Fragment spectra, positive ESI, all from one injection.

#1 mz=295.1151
(74.887,179)
(123.080,211) = C8H11O+
(295.116,999) = precursor
ID: Composition C13H20NaO6+; not identified further. This ion alone may not settle the call. (p = 0.91). Retention time: 1612 s. Energy setting: 30.

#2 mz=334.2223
(55.054,303) = C4H7+
(95.085,461) = C7H11+
(97.065,999) = C6H9O+
(97.115,234)
(99.044,339) = C5H7O2+
(101.060,366) = C5H9O2+
(111.080,403) = C7H11O+
(113.059,859) = C6H9O2+
(116.927,276)
(117.160,282)
(131.070,395) = C6H11O3+
ID: Ion formula probably C16H32NO6+. (p = 0.83). Retention time: 1613 s. Energy setting: 30.

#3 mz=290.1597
(101.060,330) = C5H9O2+
(107.847,253)
(127.076,450) = C7H11O2+
(169.086,999) = C9H13O3+
ID: Ion C13H24NO6+, likely [M+NH4]+ of C13H20O6; structure open. (p = 0.92). Retention time: 1615 s. Energy setting: 30.

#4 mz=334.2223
(62.058,300)
(69.070,233) = C5H9+
(75.008,340) = C2H3O3+
(97.065,999) = C6H9O+
(99.044,306) = C5H7O2+
(101.060,759) = C5H9O2+
(113.060,867) = C6H9O2+
(115.076,449) = C6H11O2+
(131.070,264) = C6H11O3+
(213.220,252) = C14H29O+
(251.275,320)
ID: Composition C16H32NO6+; not identified further. (p = 0.95). Retention time: 1619 s. Energy setting: 30.

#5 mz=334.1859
(55.054,107) = C4H7+
(57.034,132) = C3H5O+
(59.049,144) = C3H7O+
(60.081,70)
(69.070,186) = C5H9+
(71.049,77) = C4H7O+
(73.065,89) = C4H9O+
(74.096,91)
(81.070,70) = C6H9+
(85.065,77) = C5H9O+
(93.070,78) = C7H9+
(95.049,76) = C6H7O+
(95.085,228) = C7H11+
(97.065,999) = C6H9O+
(99.044,338) = C5H7O2+
(99.080,77) = C6H11O+
(101.060,548) = C5H9O2+
(109.065,261) = C7H9O+
(111.044,96) = C6H7O2+
(111.080,311) = C7H11O+
(113.059,819) = C6H9O2+
(115.075,337) = C6H11O2+
(123.080,221) = C8H11O+
(125.059,106) = C7H9O2+
(127.075,84) = C7H11O2+
(131.070,329) = C6H11O3+
(137.096,106) = C9H13O+
(139.075,99) = C8H11O2+
(141.091,69) = C8H13O2+
(149.060,137) = C9H9O2+
(153.091,71) = C9H13O2+
(155.106,86) = C9H15O2+
(157.086,65) = C8H13O3+
(169.086,255) = C9H13O3+
(171.101,84) = C9H15O3+
(311.919,69)
ID: Ion C15H28NO7+, likely [M+NH4]+ of C15H24O7; structure open. (p = 0.90). Retention time: 1621 s. Energy setting: 30.

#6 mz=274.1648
(113.060,502) = C6H9O2+
(183.138,529) = C11H19O2+ loss of C2H5NO3
(193.122,999) = C12H17O2+ loss of CH7NO3
(221.117,776) = C13H17O3+ loss of 2 H2O + NH3
(239.128,761) = C13H19O4+ loss of H2O + NH3
(257.138,547) = C13H21O5+ loss of NH3
(257.313,513)
ID: Ion C13H24NO5+, likely [M+NH4]+ of C13H20O5; structure open. (p = 0.94). Retention time: 1621 s. Energy setting: 30.

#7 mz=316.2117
(102.092,999) = C5H12NO+
(111.044,965) = C6H7O2+
(111.081,685) = C7H11O+
(123.080,651) = C8H11O+
(316.211,695) = precursor
ID: Composition C16H30NO5+; not identified further. (p = 0.96). Retention time: 1622 s. Energy setting: 30.

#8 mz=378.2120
(57.033,615) = C3H5O+
(74.097,463)
(85.065,513) = C5H9O+
(97.065,999) = C6H9O+
(99.044,815) = C5H7O2+
(111.080,347) = C7H11O+
(113.060,757) = C6H9O2+
(115.075,349) = C6H11O2+
(123.081,562) = C8H11O+
(131.071,427) = C6H11O3+
(253.157,360)
ID: Composition C17H32NO8+; not identified further. (p = 0.98). Retention time: 1625 s. Energy setting: 30.

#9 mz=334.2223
(57.034,199) = C3H5O+
(64.033,183)
(93.069,199) = C7H9+
(95.085,187) = C7H11+
(97.065,999) = C6H9O+
(99.044,221) = C5H7O2+
(101.060,575) = C5H9O2+
(113.060,827) = C6H9O2+
(123.079,225) = C8H11O+
(131.070,293) = C6H11O3+
(157.086,238) = C8H13O3+
ID: Composition C16H32NO6+; not identified further. (p = 0.95). Retention time: 1625 s. Energy setting: 30.

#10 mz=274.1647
(85.964,420)
(193.123,941) = C12H17O2+ loss of CH7NO3
(221.117,779) = C13H17O3+ loss of 2 H2O + NH3
(239.128,999) = C13H19O4+ loss of H2O + NH3
(257.140,508)
ID: Composition C13H24NO5+; not identified further. (p = 0.91). Retention time: 1627 s. Energy setting: 30.

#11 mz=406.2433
(55.054,75) = C4H7+
(57.033,137) = C3H5O+
(59.049,104) = C3H7O+
(59.060,280)
(60.081,152)
(67.054,74) = C5H7+
(73.065,73) = C4H9O+
(74.096,133)
(83.049,83) = C5H7O+
(85.065,78) = C5H9O+
(88.112,999)
(95.085,189) = C7H11+
(97.065,582) = C6H9O+
(99.044,445) = C5H7O2+
(99.080,153) = C6H11O+
(101.060,305) = C5H9O2+
(102.127,241)
(109.065,145) = C7H9O+
(109.101,90) = C8H13+
(111.043,73) = C6H7O2+
(111.080,205) = C7H11O+
(113.059,241) = C6H9O2+
(115.075,272) = C6H11O2+
(121.101,123) = C9H13+
(123.080,306) = C8H11O+
(125.060,115) = C7H9O2+
(127.075,73) = C7H11O2+
(131.070,73) = C6H11O3+
(137.096,95) = C9H13O+
(139.112,93) = C9H15O+
(141.091,109) = C8H13O2+
(155.107,70) = C9H15O2+
(157.087,115) = C8H13O3+
(167.107,92) = C10H15O2+
(169.086,235) = C9H13O3+
(406.243,130) = precursor
ID: Ion formula probably C19H36NO8+. (p = 0.76). Retention time: 1630 s. Energy setting: 30.

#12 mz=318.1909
(65.014,274)
(74.096,272)
(97.065,872) = C6H9O+
(99.044,999) = C5H7O2+
(101.060,564) = C5H9O2+
(115.076,612) = C6H11O2+
(157.087,289) = C11H11N+•
(234.961,232)
ID: Ion formula probably C15H28NO6+. (p = 0.87). Retention time: 1631 s. Energy setting: 30.

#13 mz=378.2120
(57.033,703) = C3H5O+
(74.097,321)
(97.065,790) = C6H9O+
(99.044,999) = C5H7O2+
(101.060,289) = C5H9O2+
(111.081,328) = C7H11O+
(245.076,300)
ID: Composition C17H32NO8+; not identified further. (p = 0.98). Retention time: 1631 s. Energy setting: 30.

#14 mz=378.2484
(57.034,999) = C3H5O+
(74.096,322)
(97.065,797) = C6H9O+
(99.044,667) = C5H7O2+
(101.060,526) = C5H9O2+
(113.060,431) = C6H9O2+
(115.074,443) = C6H11O2+
(123.081,431) = C8H11O+
(131.069,361) = C6H11O3+
(369.140,310)
ID: Composition C18H36NO7+; not identified further. (p = 0.90). Retention time: 1633 s. Energy setting: 30.

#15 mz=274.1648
(74.047,412)
(96.084,351)
(111.044,370) = C6H7O2+
(113.060,583) = C6H9O2+
(154.037,372)
(193.121,738) = C12H17O2+ loss of CH7NO3
(211.132,598) = C12H19O3+ loss of CH5NO2
(239.127,999) = C13H19O4+ loss of H2O + NH3
(257.138,499) = C13H21O5+ loss of NH3
ID: Ion C13H24NO5+, likely [M+NH4]+ of C13H20O5; structure open. (p = 0.93). Retention time: 1633 s. Energy setting: 30.

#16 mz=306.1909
(101.059,844) = C5H9O2+
(113.060,999) = C6H9O2+
(115.075,769) = C6H11O2+
(211.040,598)
(283.867,739)
ID: Composition C14H28NO6+; not identified further. (p = 0.94). Retention time: 1634 s. Energy setting: 30.

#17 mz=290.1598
(101.060,245) = C5H9O2+
(116.887,190)
(127.076,435) = C7H11O2+
(169.086,999) = C9H13O3+
(208.770,211)
(227.126,359) = C12H19O4+ loss of CH5NO2
ID: Composition C13H24NO6+; not identified further. (p = 0.95). Retention time: 1636 s. Energy setting: 30.

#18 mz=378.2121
(55.054,519) = C4H7+
(57.033,637) = C3H5O+
(97.065,999) = C6H9O+
(99.044,926) = C5H7O2+
(101.060,461) = C5H9O2+
(113.060,484) = C6H9O2+
(123.081,474) = C8H11O+
ID: Ion C17H32NO8+, likely [M+NH4]+ of C17H28O8; structure open. (p = 0.93). Retention time: 1637 s. Energy setting: 30.
Structure candidates for C17H28O8 [M+NH4]+, most likely first: C(OCC(COCC1CO1)(COCC1CO1)COCC1CO1)C1CO1 (21%); CCC(=O)OCC(COC(=O)CC)(COC(=O)CC)COC(=O)CC (5%); something else (74%)

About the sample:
Species: Caenorhabditis elegans
Mass spectrometer: Thermo Orbitrap ID-X Tribrid
Genotype: wild type
Material: whole worms (day 1 adults)
Medium: NGM plates with OP50, 51 mM NaCl
Method: positive mode lipidomics, C18
Time: day 1 adult
This injection: sample source: C.Elegans tissue
Title: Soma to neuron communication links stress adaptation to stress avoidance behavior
